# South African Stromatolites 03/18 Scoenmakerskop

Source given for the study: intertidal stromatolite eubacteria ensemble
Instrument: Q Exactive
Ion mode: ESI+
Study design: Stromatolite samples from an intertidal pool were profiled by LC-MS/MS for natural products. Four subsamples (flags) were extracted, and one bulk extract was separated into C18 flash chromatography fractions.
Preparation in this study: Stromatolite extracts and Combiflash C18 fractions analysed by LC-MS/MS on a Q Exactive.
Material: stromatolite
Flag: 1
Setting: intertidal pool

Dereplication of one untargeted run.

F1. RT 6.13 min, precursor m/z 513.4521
> 70 % | 95.0856 [C7H11+]
30–70 % | 81.0701 [C6H9+]; 459.4209 [C31H55O2+]; 109.1014 [C8H13+]; 121.1013 [C9H13+]; 135.1169 [C10H15+]
10–30 % | 123.1167 [C9H15+]; 83.0857 [C6H11+]; 441.4095 [C31H53O+]; 97.1013 [C7H13+]; 105.0698 [C8H9+]; 93.0698 [C7H9+]; 79.0545 [C6H7+]; 127.0867
-> C31H61O5+; most likely C31H60O5 as [M+H]+. No structure assigned.

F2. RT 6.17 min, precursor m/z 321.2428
> 70 % | 321.2429 [precursor]
30–70 % | 151.1118 [C10H15O+]
10–30 % | 179.1433 [C12H19O+]; 123.0805 [C8H11O+]; 265.1804 [C16H25O3+]
≤ 10 % | 303.2313 [C20H31O2+]; 93.0701 [C7H9+]; 109.0648 [C7H9O+]; 81.0704 [C6H9+]; 305.1474; 121.1020 [C9H13+]; 183.8503; 135.1170 [C10H15+]; 261.2197
-> Composition C20H33O3+; not identified further.

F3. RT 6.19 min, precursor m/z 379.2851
> 70 % | 347.2584 [C22H35O3+]
30–70 % | 287.2370 [C20H31O+]; 379.2867 [precursor]
10–30 % | 177.1275 [C12H17O+]; 269.2266 [C20H29+]; 107.0853 [C8H11+]; 81.0701 [C6H9+]; 93.0699 [C7H9+]; 135.0806 [C9H11O+]; 121.1013 [C9H13+]; 133.1014 [C10H13+]; 203.1798 [C15H23+]; 135.1169 [C10H15+]; 95.0857 [C7H11+]
-> Composition C23H39O4+; not identified further.

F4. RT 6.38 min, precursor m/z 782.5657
> 70 % | 146.9818 [C2H5NaO4P+]
30–70 % | 184.0735; 723.4969 [C39H73NaO8P+]; 782.5619 [precursor]; 86.0965 [C5H12N+]; 599.5043
10–30 % | 577.5165 [C35H70NaO4+]
≤ 10 % | 95.0855 [C7H11+]; 91.9049; 491.1690; 252.1447; 646.6420; 465.9471; 326.0927
-> Best ion formula, uncertain: C42H82NNaO8P+. Class: Glycerophospholipids.

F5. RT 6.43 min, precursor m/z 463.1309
> 70 % | 299.0620 [C16H9F2N2O2+]
30–70 % | 225.0431; 223.0640
10–30 % | 167.0555; 91.0575 [C4H11S+]; 355.0701; 285.0101
≤ 10 % | 283.0314; 227.0224; 281.0504; 297.0844; 359.0303 [C17H9F2N2O3S+]; 149.0451; 268.9783
-> Composition C23H22F3N2O3S+; not identified further.

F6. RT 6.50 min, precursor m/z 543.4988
> 70 % | 95.0856 [C7H11+]; 81.0701 [C6H9+]
30–70 % | 109.1013 [C8H13+]; 97.1012 [C7H13+]; 121.1012 [C9H13+]; 471.4562 [C33H59O+]; 453.4468 [C33H57+]; 123.1167 [C9H15+]
10–30 % | 135.1167 [C10H15+]; 83.0857 [C6H11+]; 107.0856 [C8H11+]; 149.1324 [C11H17+]; 111.1169 [C8H15+]; 93.0698 [C7H9+]
-> C33H67O5+; most likely C33H66O5 as [M+H]+. No structure assigned.
Chance of each structure for C33H66O5 [M+H]+: 2-[2,2,3,3-tetrakis(2-hydroxyethyl)cyclotricosyl]ethanol, OCCC1CCCCCCCCCCCCCCCCCCCCC(CCO)(CCO)C1(CCO)CCO, p=13% | cyclotritriacontane-1,1,2,2,3-pentol, OC1CCCCCCCCCCCCCCCCCCCCCCCCCCCCCCC(O)(O)C1(O)O, p=10% | [2,2,3,3-tetrakis(hydroxymethyl)cyclooctacosyl]methanol, OCC1CCCCCCCCCCCCCCCCCCCCCCCCCC(CO)(CO)C1(CO)CO, p=7% | other, p=70%

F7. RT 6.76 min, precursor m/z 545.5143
> 70 % | 95.0856 [C7H11+]; 81.0701 [C6H9+]
30–70 % | 109.1013 [C8H13+]; 97.1013 [C7H13+]; 83.0857 [C6H11+]; 123.1169 [C9H15+]; 474.4752
10–30 % | 96.0890; 111.1169 [C8H15+]; 121.1013 [C9H13+]; 82.0734; 110.1047; 456.4647; 137.1327 [C10H17+]
-> C33H69O5+; most likely C33H68O5 as [M+H]+. No structure assigned.

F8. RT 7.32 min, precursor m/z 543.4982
> 70 % | 95.0856 [C7H11+]; 81.0701 [C6H9+]
30–70 % | 109.1013 [C8H13+]; 489.4682 [C33H61O2+]; 83.0858 [C6H11+]; 97.1012 [C7H13+]; 121.1013 [C9H13+]; 123.1169 [C9H15+]
10–30 % | 135.1168 [C10H15+]; 111.1170 [C8H15+]; 137.1327 [C10H17+]; 149.1329 [C11H17+]; 93.0701 [C7H9+]; 79.0545 [C6H7+]
-> C33H67O5+; most likely C33H66O5 as [M+H]+. No structure assigned.
Chance of each structure for C33H66O5 [M+H]+: 2-[2,2,3,3-tetrakis(2-hydroxyethyl)cyclotricosyl]ethanol, OCCC1CCCCCCCCCCCCCCCCCCCCC(CCO)(CCO)C1(CCO)CCO, p=10% | cyclotritriacontane-1,1,2,2,3-pentol, OC1CCCCCCCCCCCCCCCCCCCCCCCCCCCCCCC(O)(O)C1(O)O, p=10% | [2,2,3,3-tetrakis(hydroxymethyl)cyclooctacosyl]methanol, OCC1CCCCCCCCCCCCCCCCCCCCCCCCCC(CO)(CO)C1(CO)CO, p=7% | other, p=73%

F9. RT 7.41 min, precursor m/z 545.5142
> 70 % | 95.0857 [C7H11+]; 81.0702 [C6H9+]
30–70 % | 109.1015 [C8H13+]; 97.1012 [C7H13+]; 123.1170 [C9H15+]; 83.0858 [C6H11+]
10–30 % | 473.4711 [C33H61O+]; 137.1327 [C10H17+]; 135.1168 [C10H15+]; 121.1013 [C9H13+]; 455.4608 [C33H59+]; 111.1167 [C8H15+]; 491.4832 [C33H63O2+]; 125.1333 [C9H17+]
-> C33H69O5+; most likely C33H68O5 as [M+H]+. No structure assigned.

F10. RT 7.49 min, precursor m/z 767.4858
> 70 % | 201.0736 [C7H14NaO5+]
30–70 % | 589.4023 [C40H54NaO2+]
10–30 % | 767.4846 [precursor]
≤ 10 % | 119.0858 [C9H11+]; 145.1016 [C11H13+]; 195.0031; 133.1016 [C10H13+]; 107.0859 [C8H11+]; 157.1017 [C12H13+]; 81.0702 [C6H9+]; 109.1018; 175.1485; 93.0701; 159.1172
-> C47H68NaO7+; most likely C47H68O7 as [M+Na]+. No structure assigned. Class: Prenol lipids.

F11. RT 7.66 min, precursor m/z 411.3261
> 70 % | 191.1068 [C12H15O2+]
30–70 % | 173.0964 [C12H13O+]; 411.3263 [precursor]; 393.3143 [C28H41O+]
10–30 % | 175.1121 [C12H15O+]
≤ 10 % | 213.1278 [C15H17O+]; 215.1431 [C15H19O+]; 109.1016 [C8H13+]; 83.0857 [C6H11+]; 81.0702 [C6H9+]; 91.9034; 95.0858; 229.1627; 123.1161
-> Composition C28H43O2+; not identified further. Class: Steroids and steroid derivatives.

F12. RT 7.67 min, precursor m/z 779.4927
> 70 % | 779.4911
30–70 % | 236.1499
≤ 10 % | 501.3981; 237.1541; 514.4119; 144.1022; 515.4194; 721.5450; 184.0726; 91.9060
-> Unassigned.

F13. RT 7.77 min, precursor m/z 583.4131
> 70 % | 121.1013 [C9H13+]
30–70 % | 119.0858 [C9H11+]; 93.0702 [C7H9+]; 131.0856 [C10H11+]; 145.1016 [C11H13+]; 107.0857 [C8H11+]; 133.1016 [C10H13+]; 105.0700 [C8H9+]; 157.1015 [C12H13+]; 135.1170 [C10H15+]
10–30 % | 109.1015 [C8H13+]; 173.1332 [C13H17+]; 143.0858 [C11H11+]; 159.1170 [C12H15+]
-> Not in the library, but it fragments like Astaxanthin (CC(C=CC=C(C)C=CC1C(C)C(=O)C(=O)CC1(C)C)=CC=CC=C(C)C=CC=C(C)C=CC1C(C)C(=O)C(=O)CC1(C)C) offset by -13.9793 = +H2 -O. Ion C40H55O3+, neutral C40H54O3. Treat the relationship as a lead only.

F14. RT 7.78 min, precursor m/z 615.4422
> 70 % | 121.1013 [C9H13+]
30–70 % | 145.1014 [C11H13+]; 119.0857 [C9H11+]; 93.0700 [C7H9+]; 133.1015 [C10H13+]; 105.0700 [C8H9+]; 107.0856 [C8H11+]; 135.1168 [C10H15+]; 159.1170 [C12H15+]; 157.1011 [C12H13+]
10–30 % | 109.1011 [C8H13+]; 143.0856 [C11H11+]; 81.0703 [C6H9+]; 131.0857 [C10H11+]
-> Composition C41H59O4+; not identified further. Class: Prenol lipids.

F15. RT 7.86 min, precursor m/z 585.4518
> 70 % | 585.4522 [precursor]
30–70 % | 95.0857 [C7H11+]; 81.0702 [C6H9+]
10–30 % | 133.1013 [C10H13+]; 93.0701 [C7H9+]; 107.0856 [C8H11+]; 109.1015 [C8H13+]; 135.1171 [C10H15+]; 119.0856 [C9H11+]; 121.1013 [C9H13+]; 147.1171 [C11H15+]; 567.4396 [C37H59O4+]; 145.1014 [C11H13+]; 159.1173 [C12H15+]
-> Composition C37H61O5+; not identified further.

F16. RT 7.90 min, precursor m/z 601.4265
> 70 % | 221.1541 [C14H21O2+]
30–70 % | 165.0913 [C10H13O2+]
10–30 % | 203.1436 [C14H19O+]; 145.1017 [C11H13+]; 119.0856 [C9H11+]; 133.1009 [C10H13+]; 147.0808 [C10H11O+]; 105.0699 [C8H9+]; 121.1009 [C9H13+]; 159.1176 [C12H15+]; 171.1172 [C13H15+]
≤ 10 % | 93.0701 [C7H9+]; 601.4314 [precursor]; 157.1017 [C12H13+]
-> Composition C40H57O4+; not identified further. Class: Prenol lipids.

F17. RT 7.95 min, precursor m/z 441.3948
> 70 % | 441.3950 [precursor]
30–70 % | 97.1014 [C7H13+]; 83.0859 [C6H11+]; 95.0855 [C7H11+]
10–30 % | 81.0702 [C6H9+]; 85.1014 [C6H13+]; 349.3473 [C24H45O+]; 423.3839 [C27H51O3+]; 111.1170 [C8H15+]; 109.1014 [C8H13+]; 121.1016 [C9H13+]; 107.0860 [C8H11+]; 139.1120 [C9H15O+]; 149.1327 [C11H17+]
-> Composition C27H53O4+; not identified further.

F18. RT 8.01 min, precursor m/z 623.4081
> 70 % | 623.4081 [precursor]
10–30 % | 517.3297; 531.3441 [C33H48NaO4+]
≤ 10 % | 425.2664 [C25H38NaO4+]; 467.2932; 150.1018; 149.0942 [C8H14NaO+]; 375.2325 [C26H31O2+]; 361.2147 [C23H30NaO2+]; 335.1990 [C21H28NaO2+]; 411.2500 [C24H36NaO4+]; 269.1528; 347.1986 [C22H28NaO2+]; 80.0235
-> C40H56NaO4+; most likely C40H56O4 as [M+Na]+. No structure assigned. Class: Prenol lipids.
Chance of each structure for C40H56O4 [M+Na]+: violaxanthin, CC(C=CC=C(C)C=CC12OC1(C)CC(O)CC2(C)C)=CC=CC=C(C)C=CC=C(C)C=CC12OC1(C)CC(O)CC2(C)C, p=6% | capsorubin, CC(C=CC=C(C)C=CC(=O)C1(C)CC(O)CC1(C)C)=CC=CC=C(C)C=CC=C(C)C=CC(=O)C1(C)CC(O)CC1(C)C, p=5% | 9'-cis-neoxanthin, CC(C=C=C1C(C)(C)CC(O)CC1(C)O)=CC=CC(C)=CC=CC=C(C)C=CC=C(C)C=CC12OC1(C)CC(O)CC2(C)C, p=4% | other, p=85%

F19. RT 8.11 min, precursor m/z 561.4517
> 70 % | 561.4517 [precursor]
30–70 % | 81.0702 [C6H9+]; 95.0857 [C7H11+]
10–30 % | 543.4420 [C35H59O4+]; 121.1011 [C9H13+]; 109.1013 [C8H13+]; 107.0857 [C8H11+]; 309.2423 [C19H33O3+]; 135.1170 [C10H15+]; 123.1168 [C9H15+]; 93.0702 [C7H9+]; 97.1014 [C7H13+]; 79.0547 [C6H7+]; 119.0858 [C9H11+]
-> Composition C35H61O5+; not identified further. Class: Glycerolipids.

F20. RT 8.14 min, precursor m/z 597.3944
> 70 % | 147.1171 [C11H15+]
30–70 % | 119.0858 [C9H11+]; 173.1328 [C13H17+]
10–30 % | 107.0858 [C8H11+]; 109.1014 [C8H13+]; 145.1015 [C11H13+]; 133.1014 [C10H13+]; 159.1170 [C12H15+]; 135.0806 [C9H11O+]; 201.1278 [C14H17O+]; 157.1015 [C12H13+]; 105.0701 [C8H9+]; 171.1169 [C13H15+]; 185.1329 [C14H17+]
-> Composition C40H53O4+; not identified further. Class: Prenol lipids.

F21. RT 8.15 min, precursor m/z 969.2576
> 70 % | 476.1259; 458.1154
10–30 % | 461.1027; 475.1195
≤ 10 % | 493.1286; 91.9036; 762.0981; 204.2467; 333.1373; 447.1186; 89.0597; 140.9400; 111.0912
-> Unassigned.

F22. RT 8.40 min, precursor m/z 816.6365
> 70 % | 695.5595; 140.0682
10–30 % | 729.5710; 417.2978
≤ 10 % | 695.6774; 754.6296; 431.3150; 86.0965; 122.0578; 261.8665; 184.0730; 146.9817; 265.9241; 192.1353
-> Unknown.

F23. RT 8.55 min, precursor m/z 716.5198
> 70 % | 575.5033 [C37H67O4+]
10–30 % | 561.4879 [C36H65O4+]; 95.0856 [C7H11+]; 81.0701 [C6H9+]; 121.1011 [C9H13+]; 97.1013 [C7H13+]; 83.0859 [C6H11+]
≤ 10 % | 109.1013 [C8H13+]; 135.1170 [C10H15+]; 93.0700 [C7H9+]; 123.1170 [C9H15+]; 184.0737 [C5H15NO4P+]; 107.0855 [C8H11+]; 79.0544 [C6H7+]
-> Composition C39H75NO8P+; not identified further. Class: Glycerophospholipids.

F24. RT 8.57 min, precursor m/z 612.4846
> 70 % | 445.4044 [C30H53O2+]; 137.0598 [C8H9O2+]
10–30 % | 511.4162 [C34H55O3+]; 161.0599 [C10H9O2+]; 469.4038 [C32H53O2+]; 541.4291; 233.0814 [C13H13O4+]
≤ 10 % | 203.0709 [C12H11O3+]; 523.4167 [C35H55O3+]; 175.0755 [C11H11O2+]; 151.0753 [C9H11O2+]; 475.4208; 83.0859 [C6H11+]; 467.3886
-> C35H66NO7+; most likely C35H62O7 as [M+NH4]+. No structure assigned.

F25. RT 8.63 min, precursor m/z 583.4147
> 70 % | 147.1170 [C11H15+]; 119.0857 [C9H11+]
30–70 % | 133.1013 [C10H13+]; 145.1014 [C11H13+]; 107.0858 [C8H11+]; 173.1328 [C13H17+]; 109.1012 [C8H13+]; 121.1013 [C9H13+]; 95.0856 [C7H11+]; 157.1013 [C12H13+]; 159.1168 [C12H15+]
10–30 % | 135.1171 [C10H15+]; 171.1168 [C13H15+]; 93.0699 [C7H9+]
-> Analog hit: Astaxanthin | CC(C=CC=C(C)C=CC1C(C)C(=O)C(=O)CC1(C)C)=CC=CC=C(C)C=CC=C(C)C=CC1C(C)C(=O)C(=O)CC1(C)C | [M+H]+ | delta -13.9793 | +H2 -O. Ion C40H55O3+, neutral C40H54O3. Probably a carbonyl reduced to CH2; the site is not known. The link is tentative.

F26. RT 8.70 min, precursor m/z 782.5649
> 70 % | 184.0736
30–70 % | 146.9820 [C2H5NaO4P+]
10–30 % | 86.0967 [C5H12N+]; 599.5017; 723.4935 [C39H73NaO8P+]
≤ 10 % | 125.0001; 577.5174; 252.1446; 95.0858; 83.0858; 81.0702
-> Composition C42H82NNaO8P+; not identified further. Class: Glycerophospholipids.

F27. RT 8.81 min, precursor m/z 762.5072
> 70 % | 184.0735 [C5H15NO4P+]; 335.2585 [C21H35O3+]
10–30 % | 95.0857 [C7H11+]; 675.5532; 81.0701 [C6H9+]; 305.2114 [C19H29O3+]; 93.0699 [C7H9+]; 231.1746 [C16H23O+]; 109.1013 [C8H13+]; 185.0775; 121.1012 [C9H13+]; 213.1643 [C16H21+]; 86.0966 [C5H12N+]; 147.1170 [C11H15+]
-> Formula only (level 4): ion C43H73NO8P+; adduct uncertain.

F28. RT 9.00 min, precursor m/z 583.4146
> 70 % | 109.1014 [C8H13+]
10–30 % | 133.0649 [C9H9O+]; 203.1433 [C14H19O+]; 127.1119 [C8H15O+]
≤ 10 % | 157.1015 [C12H13+]; 119.0857 [C9H11+]; 209.1330 [C16H17+]; 221.1543 [C14H21O2+]; 145.1014 [C11H13+]; 81.0701; 95.0855; 133.1014; 105.0700; 169.1014
-> Composition C40H55O3+; not identified further. Class: Prenol lipids.

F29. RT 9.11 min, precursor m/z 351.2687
> 70 % | 119.0857 [C9H11+]; 161.0964 [C11H13O+]
30–70 % | 95.0857 [C7H11+]; 109.1014 [C8H13+]; 107.0856 [C8H11+]; 105.0700 [C8H9+]; 145.1013 [C11H13+]; 121.1013 [C9H13+]; 133.1013 [C10H13+]; 157.1015 [C12H13+]; 93.0700 [C7H9+]; 131.0857 [C10H11+]; 81.0701 [C6H9+]; 159.1171 [C12H15+]
-> Composition C25H35O+; not identified further. Class: Prenol lipids.

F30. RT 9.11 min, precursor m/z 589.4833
> 70 % | 589.4826 [precursor]
30–70 % | 81.0702 [C6H9+]; 571.4742 [C37H63O4+]; 95.0857 [C7H11+]
10–30 % | 109.1014 [C8H13+]; 135.1171 [C10H15+]; 93.0701 [C7H9+]; 121.1012 [C9H13+]; 83.0857 [C6H11+]; 107.0856 [C8H11+]; 123.1168 [C9H15+]; 337.2735 [C21H37O3+]; 311.2580 [C19H35O3+]; 309.2428 [C19H33O3+]
-> Composition C37H65O5+; not identified further. Class: Glycerolipids.

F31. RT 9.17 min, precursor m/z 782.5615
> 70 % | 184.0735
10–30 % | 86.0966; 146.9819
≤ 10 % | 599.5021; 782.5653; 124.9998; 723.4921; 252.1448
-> No annotation.

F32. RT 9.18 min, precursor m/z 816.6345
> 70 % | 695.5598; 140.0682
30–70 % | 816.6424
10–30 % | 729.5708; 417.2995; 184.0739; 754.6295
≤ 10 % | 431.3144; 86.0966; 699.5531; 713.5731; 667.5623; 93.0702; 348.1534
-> Unassigned.

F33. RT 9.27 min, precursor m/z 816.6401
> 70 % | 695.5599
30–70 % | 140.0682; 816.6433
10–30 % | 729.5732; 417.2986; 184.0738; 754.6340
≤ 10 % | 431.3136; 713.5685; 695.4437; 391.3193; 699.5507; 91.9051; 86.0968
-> Not annotated.
